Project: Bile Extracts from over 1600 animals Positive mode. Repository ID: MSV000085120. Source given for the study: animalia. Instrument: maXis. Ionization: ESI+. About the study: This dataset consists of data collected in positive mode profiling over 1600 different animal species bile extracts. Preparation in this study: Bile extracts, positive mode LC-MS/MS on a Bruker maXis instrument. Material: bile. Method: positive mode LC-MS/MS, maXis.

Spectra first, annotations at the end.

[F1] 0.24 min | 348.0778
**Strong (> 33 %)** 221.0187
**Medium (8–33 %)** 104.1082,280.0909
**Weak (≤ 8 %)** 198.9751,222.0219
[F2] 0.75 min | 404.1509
**Strong (> 33 %)** 404.1516 [precursor]
**Medium (8–33 %)** 242.1014 [C9H17NNaO5+],287.1113
**Weak (≤ 8 %)** 224.0908 [C9H15NNaO4+],243.0913,243.1118,288.1144,333.1142 [C12H22NaO9+],334.1167,402.1189
[F3] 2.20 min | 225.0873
**Strong (> 33 %)** 134.0609 [C8H8NO+],162.0560 [C9H8NO2+],180.0663 [C9H10NO3+],190.0519 [C10H8NO3+],208.0616 [C10H10NO4+]
**Medium (8–33 %)** 106.0662 [C7H8N+],113.0376 [C9H5+],120.0422,122.0630,136.0730,148.0448,163.0597,164.0729,182.0820 [C9H12NO3+],207.0758 [C10H11N2O3+],209.0667
**Weak (≤ 8 %)** 119.0600 [C7H7N2+],124.0800,137.0535,138.0595,146.0618 [C9H8NO+],148.1287,150.0457,150.0981,166.0576,178.0582,181.0660,191.0578
[F4] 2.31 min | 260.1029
**Strong (> 33 %)** 183.0576 [C11H7N2O+],201.0673 [C11H9N2O2+]
**Medium (8–33 %)** 140.0852,145.0782,155.0619 [C10H7N2+],172.0886 [C10H10N3+],173.0717 [C10H9N2O+],184.0659,202.0693,215.0839 [C12H11N2O2+]
**Weak (≤ 8 %)** 146.0724 [C8H8N3+],156.0612,157.0708,160.0831,169.0801,171.0630,186.0792,201.0069,214.0963 [C12H12N3O+],218.0966
[F5] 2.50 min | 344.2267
**Strong (> 33 %)** 133.0882
**Medium (8–33 %)** 177.1146,283.1739 [C12H27O7+],327.2006 [C14H31O8+]
**Weak (≤ 8 %)** 135.0793 [C9H11O+],161.0951 [C11H13O+],164.1055,175.1174,179.1115,221.1314,239.1478 [C10H23O6+],327.1602,328.2154
[F6] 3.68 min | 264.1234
**Strong (> 33 %)** 105.0728,133.1024 [C10H13+],146.0746,161.0970 [C11H13O+],189.0925 [C12H13O2+]
**Medium (8–33 %)** 128.0647,131.0845 [C10H11+],134.1072,143.0881,171.0817 [C12H11O+]
**Weak (≤ 8 %)** 105.0409,107.0534,117.0709 [C9H9+],118.0767,121.0643 [C8H9O+],133.0670,141.0719 [C11H9+],144.0908,145.0677,147.0835,162.1009,174.0709,175.0636,190.0933
[F7] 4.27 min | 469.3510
**Strong (> 33 %)** 253.1954 [C19H25+],255.2104 [C19H27+],271.2046,379.2966,397.3081 [C27H41O2+]
**Medium (8–33 %)** 145.1025 [C11H13+],147.1189 [C11H15+],159.1180 [C12H15+],161.1343 [C12H17+],171.1189 [C13H15+],173.1346 [C13H17+],185.1331 [C14H17+],199.1501 [C15H19+],201.1664 [C15H21+],211.1465,213.1656 [C16H21+],215.1807 [C16H23+],225.1651 [C17H21+],251.1792 [C19H23+],254.1988,256.2146,272.2101,273.2172,283.2423,361.2851,380.3000,398.3115,415.3221 [C27H43O3+]
[F8] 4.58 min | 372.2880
**Strong (> 33 %)** 185.1341 [C14H17+],199.1486 [C15H19+],209.1342,211.1492 [C16H19+],213.1648 [C16H21+],227.1435 [C16H19O+],227.1773,319.2409 [C24H31+],337.2517 [C24H33O+],354.2789 [C24H36NO+]
**Medium (8–33 %)** 119.0875 [C9H11+],133.1033,145.1034,147.1170 [C11H15+],157.1027 [C12H13+],159.1172 [C12H15+],161.1328 [C12H17+],171.1153,183.1183 [C14H15+],197.1342 [C15H17+],201.1637 [C15H21+],225.1638 [C17H21+],229.1587 [C16H21O+],241.1943 [C18H25+],243.1745 [C17H23O+],295.2423 [C22H31+],338.2527,355.2783
[F9] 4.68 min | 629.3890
**Strong (> 33 %)** 381.3136,399.3238 [C27H43O2+]
**Medium (8–33 %)** 253.1951 [C19H25+],255.2095 [C19H27+],325.2520 [C23H33O+],382.3176,400.3285,417.3340 [C27H45O3+]
**Weak (≤ 8 %)** 145.1023 [C11H13+],159.1193,213.1660 [C16H21+],227.1806 [C17H23+],363.3051,418.3396,575.3570 [C33H51O8+]
[F10] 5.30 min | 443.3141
**Strong (> 33 %)** 145.1023 [C11H13+],185.1309,253.1953 [C19H25+],254.2020,255.2114 [C19H27+],425.3001
**Medium (8–33 %)** 105.0721,107.0882,109.1040,125.0981 [C8H13O+],143.0887,147.1185 [C11H15+],159.1167 [C12H15+],161.1313,171.1202,173.1354,187.1494 [C14H19+],197.1349 [C15H17+],199.1483 [C15H19+],211.1505 [C16H19+],213.1645 [C16H21+],225.1642 [C17H21+],227.1817 [C17H23+],239.1773,256.2153,271.2103,407.2962 [C28H39O2+],409.3072
[F11] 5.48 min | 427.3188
**Strong (> 33 %)** 107.0876,133.1025 [C10H13+],145.1023 [C11H13+],147.1176 [C11H15+],159.1181 [C12H15+],171.1183 [C13H15+],173.1354,199.1478 [C15H19+],213.1659 [C16H21+],227.1787 [C17H23+],253.1956 [C19H25+],255.2104 [C19H27+],427.3187 [precursor]
**Medium (8–33 %)** 105.0728,119.0878,131.0860 [C10H11+],135.1152,143.0896,153.1286 [C10H17O+],161.1318 [C12H17+],183.1198,185.1339 [C14H17+],187.1500 [C14H19+],201.1653 [C15H21+],215.1815 [C16H23+],241.1948 [C18H25+],319.2249 [C20H31O3+],381.3192 [C27H41O+]
[F12] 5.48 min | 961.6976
**Strong (> 33 %)** 427.3192 [C28H43O3+],445.3299 [C28H45O4+]
**Medium (8–33 %)** 407.2921 [C28H39O2+],425.3021,428.3214,446.3331
**Weak (≤ 8 %)** 253.1940 [C19H25+],408.2975,426.3048,443.3130 [C28H43O4+],478.3282
[F13] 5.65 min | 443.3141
**Strong (> 33 %)** 407.2923 [C28H39O2+]
**Medium (8–33 %)** 145.1031 [C11H13+],147.1190,159.1181 [C12H15+],173.1355,199.1492 [C15H19+],213.1637 [C16H21+],227.1793 [C17H23+],254.2035,265.2270,297.1845,408.2949
**Weak (≤ 8 %)** 105.0735,107.0878,119.0875 [C9H11+],133.1033,157.1028 [C12H13+],171.1183 [C13H15+],185.1346 [C14H17+],215.1771,239.1803 [C18H23+],255.2056,299.1982,311.1971,313.2161 [C21H29O2+],325.2174,369.2774,409.3002
[F14] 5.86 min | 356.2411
**Strong (> 33 %)** 116.0731,130.0513 [C5H8NO3+],162.0774 [C6H12NO4+]
**Medium (8–33 %)** 95.0917,97.1048,105.0704 [C8H9+],107.0861 [C8H11+],111.1213,117.0718 [C9H9+],119.0830,121.1031 [C9H13+],131.0903,133.1065,135.1193,143.0863 [C11H11+],144.0695,145.0508 [C6H9O4+],145.1003 [C11H13+],155.0834,163.0841,174.1365,177.1678,245.1541 [C16H21O2+]
**Weak (≤ 8 %)** 137.1355,159.1135,197.1265,209.1327 [C16H17+],248.1936
[F15] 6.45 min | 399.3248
**Strong (> 33 %)** 95.0884,107.0905,109.1044,121.1006 [C9H13+],133.1035,135.1203,147.1184 [C11H15+],149.1349,161.1356,175.1498 [C13H19+],184.0755,189.1643 [C14H21+],201.1651 [C15H21+],215.1818 [C16H23+],237.1833 [C10H25N2O4+],257.2261 [C19H29+],399.3234 [precursor]
**Medium (8–33 %)** 105.0698 [C8H9+],119.0873 [C9H11+],145.1061,159.1194,163.1475 [C12H19+],173.1336 [C13H17+],187.1492 [C14H19+],203.1804 [C15H23+],229.1964,243.2123,317.2431 [C16H33N2O4+]
[F16] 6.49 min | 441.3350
**Strong (> 33 %)** 105.0724,107.0886,109.1033,133.1028 [C10H13+],135.1191,145.1028 [C11H13+],147.1184 [C11H15+],159.1177 [C12H15+],161.1351,171.1195,173.1326 [C13H17+],185.1329 [C14H17+],187.1494 [C14H19+],199.1496 [C15H19+],201.1644 [C15H21+],213.1655 [C16H21+],215.1790 [C16H23+],227.1794 [C17H23+],241.1959 [C18H25+],253.1960 [C19H25+],255.2125 [C19H27+],295.2400,335.2724 [C25H35+],407.2954,423.3235 [C29H43O2+],425.3050 [C28H41O3+]
**Medium (8–33 %)** 121.1041,281.2252 [C21H29+]
[F17] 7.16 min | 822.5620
**Strong (> 33 %)** 639.4951,640.4984,763.4870 [C41H73NaO9P+],764.4910
**Medium (8–33 %)** 146.9829 [C2H5NaO4P+],184.0751,641.5065,643.5244,765.4959,767.5185,822.5614 [precursor]
**Weak (≤ 8 %)** 642.5117,766.5037 [C40H74NNaO9P+]
[F18] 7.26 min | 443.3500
**Strong (> 33 %)** 109.1023 [C8H13+],133.1017 [C10H13+],145.1022 [C11H13+],147.1174 [C11H15+],149.1349,159.1204,161.1349,173.1355,175.1507,187.1494 [C14H19+],189.1673,201.1653 [C15H21+],203.1804 [C15H23+],213.1609,215.1802 [C16H23+],229.1959 [C17H25+],255.2101 [C19H27+],337.2881,425.3422 [C29H45O2+]
**Medium (8–33 %)** 95.0879,111.1191,119.0892,121.1055,135.1213,163.1526,227.1775,241.1901,254.2009
[F19] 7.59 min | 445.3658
**Strong (> 33 %)** 165.0926 [C10H13O2+]
**Medium (8–33 %)** 149.0982 [C10H13O+],163.1126 [C11H15O+],166.0966,177.0920 [C11H13O2+],191.1075 [C12H15O2+],203.1058 [C13H15O2+],205.1238 [C13H17O2+]
**Weak (≤ 8 %)** 137.0981 [C9H13O+],175.1136 [C12H15O+],199.1126 [C14H15O+],219.1374 [C14H19O2+]
[F20] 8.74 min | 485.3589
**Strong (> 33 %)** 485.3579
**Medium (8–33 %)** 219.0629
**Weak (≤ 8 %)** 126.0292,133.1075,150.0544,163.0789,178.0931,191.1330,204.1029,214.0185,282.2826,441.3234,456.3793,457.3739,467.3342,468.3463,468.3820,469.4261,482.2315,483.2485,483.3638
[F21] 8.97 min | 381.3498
**Strong (> 33 %)** 95.0887,105.0727,107.0876,109.1043,123.1185 [C9H15+],133.1025 [C10H13+],135.1174 [C10H15+],145.1015 [C11H13+],147.1181 [C11H15+],149.1334 [C11H17+],159.1182 [C12H15+],161.1333 [C12H17+],163.1496 [C12H19+],173.1333 [C13H17+],175.1492 [C13H19+],189.1639 [C14H21+],203.1808 [C15H23+]
**Medium (8–33 %)** 119.0861 [C9H11+],121.1028 [C9H13+],131.0880,148.1226,162.1387,187.1481 [C14H19+],201.1622,215.1793 [C16H23+],227.1802 [C17H23+],229.1978 [C17H25+],381.3460

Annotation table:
F1 (348.0778): Formula C16H14FN3O3S ([M+H]+), rings plus double bonds: 11. No structure assigned.
F2 (404.1509): Ion C15H27NNaO10+, likely [M+Na]+ of C15H27NO10; structure open. Estimated probability 0.91.
Ranked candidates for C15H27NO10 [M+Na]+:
CC(C)(COC1OC(CO)C(O)C(O)C1O)C(O)C(=O)NCCC(=O)O (0.19)
none of these (0.81)
F3 (225.0873): Ion C10H13N2O4+, likely [M+H]+ of C10H12N2O4; structure open.
F4 (260.1029): Ion C13H14N3O3+, likely [M+H]+ of C13H13N3O3; structure open.
Ranked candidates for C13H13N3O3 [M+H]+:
2-acetamido-3-quinoxalin-2-ylpropanoic acid, CC(=O)NC(Cc1cnc2ccccc2n1)C(=O)O (0.09)
CC(=O)NC(Cc1ncnc2ccccc12)C(=O)O (in silico) (0.04)
none of these (0.87)
F5 (344.2267): The ion is C14H34NO8+. Estimated probability 1.00.
F6 (264.1234): The ion is C14H18NO4+. Estimated probability 0.92.
F7 (469.3510): Ion C27H49O6+, likely [M+H]+ of C27H48O6; structure open. Class: Steroids and steroid derivatives. Estimated probability 0.99.
Ranked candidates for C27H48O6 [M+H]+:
CC(C(O)CCC(C)(O)CO)C1CCC2C3C(O)CC4CC(O)CCC4(C)C3CC(O)C12C (in silico) (0.09)
CC(C(O)CCC(CO)CO)C1CCC2C3C(O)CC4CC(O)CCC4(C)C3CC(O)C12C (in silico) (0.04)
none of these (0.87)
F8 (372.2880): The ion is C24H38NO2+.
F9 (629.3890): Ion C33H57O11+, likely [M+H]+ of C33H56O11; structure open. Class: Steroids and steroid derivatives. Estimated probability 0.94.
F10 (443.3141): The ion is C28H43O4+. Class: Steroids and steroid derivatives.
F11 (427.3188): The ion is C28H43O3+.
F12 (961.6976): Tentative composition C56H97O12+.
F13 (443.3141): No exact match. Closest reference: a known compound, COC(=O)C(C)=CCCC(C)C1CCC2C3C(O)CC4CC(O)CCC4(C)C3CC(O)C12C ([M+H-H2O]+ 445.3312), shifted by -2.0157 (-H2). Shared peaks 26, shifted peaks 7. That gives C28H43O4+. The link is tentative.
F14 (356.2411): The ion is C19H34NO5+.
F15 (399.3248): Best formula C22H42N2O4 as [M+H]+; not identified further.
F16 (441.3350): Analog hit: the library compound | COC(=O)C(C)=CCCC(C)C1CCC2C3C(O)CC4CC(O)CCC4(C)C3CC(O)C12C | [M+H-2H2O]+ | delta +14.0157 | +CH2. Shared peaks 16, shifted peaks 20. That gives C29H45O3+. Probably one more CH2 (methylated form or homolog); the site is not known. The scaffold is a hypothesis.
F17 (822.5620): Ion C44H82NNaO9P+, likely [M+Na]+ of C44H82NO9P; structure open.
F18 (443.3500): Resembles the [M+H-2H2O]+ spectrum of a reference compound (CC(CCC(O)C(C)C(=O)O)C1CCC2C3C(O)CC4CC(O)CCC4(C)C3CCC12C, m/z 415.3207); the precursor differs by +C2H4. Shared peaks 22, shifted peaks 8. That gives C29H47O3+. The link is tentative.
F19 (445.3658): The ion is C29H49O3+. Class: Prenol lipids. Estimated probability 1.00.
Ranked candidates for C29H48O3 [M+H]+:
Cc1c(C)c2c(c(C)c1O)CC(=O)C(C)(CCCC(C)CCCC(C)CCCC(C)C)O2 (0.07)
Cc1c(C)c2c(c(C)c1O)CCC(C)(CCCC(C)CCCC(C)CCCC(C)C=O)O2 (in silico) (0.05)
none of these (0.88)
F20 (485.3589): No annotation.
F21 (381.3498): The ion is C28H45+. Estimated probability 1.00.
Ranked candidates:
24-Methylenecholesterol, C=C(CCC(C)C1CCC2C3CC=C4CC(O)CCC4(C)C3CCC12C)C(C)C as [M+H-H2O]+ (0.07)
CC(CC1=CCCCC1)C1CCC2C3CC=C4CCCCC4(C)C3CCC12C as [M+H]+ (0.04)
CC(C=CC(C)C(C)C)=C1CCC2C3CC=C4CCCCC4(C)C3CCC12C as [M+H]+ (0.03)
CCC(C)(O)CCCC(C)C1CCC2C3CC=C4CC(O)CCC4(C)C3CCC12C as [M+H-2H2O]+ (0.03)
none of these (0.83)
